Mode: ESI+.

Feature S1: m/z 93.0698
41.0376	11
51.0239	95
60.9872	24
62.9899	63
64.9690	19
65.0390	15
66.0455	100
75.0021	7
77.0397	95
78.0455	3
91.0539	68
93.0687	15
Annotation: Ion formula C7H9+; adduct and structure open.
Assigned peaks: m/z 41.0376 C3H5+; m/z 51.0239 C4H3+; m/z 65.0390 C5H5+; m/z 77.0397 C6H5+; m/z 93.0687 precursor

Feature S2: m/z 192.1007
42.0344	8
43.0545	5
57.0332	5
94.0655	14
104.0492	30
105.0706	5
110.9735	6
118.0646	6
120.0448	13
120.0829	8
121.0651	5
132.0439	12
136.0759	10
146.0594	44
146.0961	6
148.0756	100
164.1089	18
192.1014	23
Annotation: Ion formula C11H14NO2+; adduct and structure open.
Assigned peaks: m/z 42.0344 C2H4N+; m/z 43.0545 C3H7+; m/z 57.0332 C3H5O+; m/z 94.0655 C6H8N+; m/z 104.0492 C7H6N+; m/z 105.0706 C8H9+; m/z 118.0646 C8H8N+; m/z 120.0448 C7H6NO+; m/z 121.0651 C8H9O+; m/z 132.0439 C8H6NO+; m/z 136.0759 C8H10NO+; m/z 146.0594 C9H8NO+; m/z 146.0961 C10H12N+; m/z 148.0756 C9H10NO+; m/z 192.1014 precursor

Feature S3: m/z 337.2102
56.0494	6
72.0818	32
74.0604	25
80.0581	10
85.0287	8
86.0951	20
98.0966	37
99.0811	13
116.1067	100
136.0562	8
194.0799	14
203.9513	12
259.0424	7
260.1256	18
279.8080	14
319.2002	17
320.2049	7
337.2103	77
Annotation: Level 3: C18H28N2O4 | [M+H]+ | Acebutolol or isomer | CCCC(=O)Nc1ccc(OCC(O)CNC(C)C)c(C(C)=O)c1. Belongs to Organic oxygen compounds > Organooxygen compounds.
Assigned peaks: m/z 56.0494 C3H6N+; m/z 72.0818 C4H10N+; m/z 74.0604 C3H8NO+; m/z 86.0951 C5H12N+; m/z 98.0966 C6H12N+; m/z 116.1067 C6H14NO+; m/z 260.1256 C15H18NO3+; m/z 319.2002 C18H27N2O3+; m/z 337.2103 precursor

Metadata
Sample origin: Homo sapiens
Mass spectrometer: 6545 Q-TOF LC/MS
Study: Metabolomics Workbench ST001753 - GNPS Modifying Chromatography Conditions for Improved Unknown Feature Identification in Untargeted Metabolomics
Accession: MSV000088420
